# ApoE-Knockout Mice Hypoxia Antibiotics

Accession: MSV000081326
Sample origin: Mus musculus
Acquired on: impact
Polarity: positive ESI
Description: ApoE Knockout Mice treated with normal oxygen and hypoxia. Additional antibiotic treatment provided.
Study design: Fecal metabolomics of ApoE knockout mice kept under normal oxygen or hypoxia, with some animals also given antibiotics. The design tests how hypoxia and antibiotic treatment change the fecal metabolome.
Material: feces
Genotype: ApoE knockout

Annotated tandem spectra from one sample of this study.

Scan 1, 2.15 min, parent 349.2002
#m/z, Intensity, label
105.0700, 0.396, C8H9+
109.1024, 0.366, C8H13+
119.0863, 0.341, C9H11+
131.0863, 0.346, C10H11+
133.1035, 0.372, 
143.0872, 0.423, 
147.1150, 0.621, 
157.1023, 0.480, C12H13+
159.1169, 0.364, C12H15+
169.1018, 0.458, C13H13+
171.1186, 0.366, 
183.1176, 0.544, C14H15+
185.1329, 0.436, C14H17+
225.1641, 0.445, C17H21+
239.1803, 0.396, C18H23+
285.1849, 0.659, C19H25O2+ loss of CH2O2 + H2O
313.1798, 0.370, C20H25O3+ loss of 2 H2O
331.1897, 1.000, C20H27O4+ loss of H2O
ID: C20H29O5+; most likely C20H28O5 as [M+H]+. No structure assigned. Estimated probability 0.91.
Chance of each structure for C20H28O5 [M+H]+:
CC1C(O)CC23COC(=O)C2=CCCC3C1(C)CCC1COC(=O)C1 10%
not listed 90%

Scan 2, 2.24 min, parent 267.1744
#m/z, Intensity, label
144.0940, 0.222, C11H12+•
154.0814, 0.266, 
165.0685, 0.256, 
167.0848, 0.303, C13H11+
168.0934, 0.509, C13H12+•
169.1019, 1.000, C13H13+ loss of C6H10O
181.1003, 0.230, C14H13+ loss of C5H10O
182.1093, 0.204, C14H14+•
183.1140, 0.373, 
195.1176, 0.282, C15H15+ loss of C4H8O
196.1284, 0.198, 
207.1157, 0.198, C16H15+ loss of C3H8O
209.1308, 0.324, 
210.1339, 0.214, 
211.1111, 0.885, C15H15O+ loss of C4H8
212.1198, 0.298, C15H16O+•
223.1487, 0.243, C17H19+ loss of C2H4O
225.1243, 0.180, 
ID: Tentative composition C19H23O+. Estimated probability 0.85.

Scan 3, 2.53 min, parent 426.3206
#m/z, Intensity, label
105.0699, 0.197, C8H9+
119.0865, 0.160, C9H11+
133.1014, 0.267, C10H13+
135.1157, 0.173, 
145.1018, 0.155, C11H13+
147.1185, 0.159, 
159.1169, 0.421, C12H15+
161.1321, 0.179, C12H17+
173.1321, 0.175, C13H17+
199.1499, 0.259, C15H19+
213.1646, 0.241, C16H21+
227.1798, 0.166, C17H23+
337.2531, 0.195, C24H33O+ loss of H11NO4
353.2475, 0.158, 
355.2630, 1.000, C24H35O2+ loss of H9NO3
356.2678, 0.248, 
371.2573, 0.153, 
373.2737, 0.219, C24H37O3+ loss of 2 H2O + NH3
ID: Muricholic acid, CC(CCC(=O)O)C1CCC2C3C(O)C(O)C4CC(O)CCC4(C)C3CCC12C or a close isomer (C24H40O5, [M+NH4]+). Likely class: Steroids and steroid derivatives. Estimated probability 0.93.
Chance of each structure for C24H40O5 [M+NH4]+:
Muricholic acid, CC(CCC(=O)O)C1CCC2C3C(O)C(O)C4CC(O)CCC4(C)C3CCC12C 48%
3beta,5alpha,6beta-Trihydroxycholan-24-oic Acid, CC(CCC(=O)O)C1CCC2C3CC(O)C4(O)CC(O)CCC4(C)C3CCC12C 9%
3a,4b,7a-trihydroxy-5b-cholanoic acid, CC(CCC(=O)O)C1CCC2C3C(O)CC4C(O)C(O)CCC4(C)C3CCC12C 8%
CC(CCC(=O)O)C1CCC2C3C(O)CC4CC(O)CCC4(C)C3C(O)CC12C 5%
CC(CCC(=O)O)C1CC(O)C2C3CCC4CC(O)CCC4(C)C3C(O)CC12C 4%
not listed 26%

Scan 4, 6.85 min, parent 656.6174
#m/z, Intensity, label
109.0986, 0.166, 
252.2696, 0.124, C17H34N+
253.2773, 0.075, 
264.2692, 0.216, C18H34N+
265.2543, 0.157, C18H33O+
266.2595, 0.079, 
270.2813, 0.132, C17H36NO+
282.2794, 1.000, C18H36NO+
283.2815, 0.250, 
292.2780, 0.078, 
300.2893, 0.309, C18H38NO2+
301.2904, 0.154, 
302.2878, 0.082, 
318.3013, 0.123, C18H40NO3+
356.3478, 0.104, 
620.5924, 0.183, 
638.6114, 0.273, C40H80NO4+ loss of H2O
639.6140, 0.293, 
ID: C40H82NO5+; most likely C40H81NO5 as [M+H]+. No structure assigned. Likely class: Sphingolipids. Estimated probability 0.91.
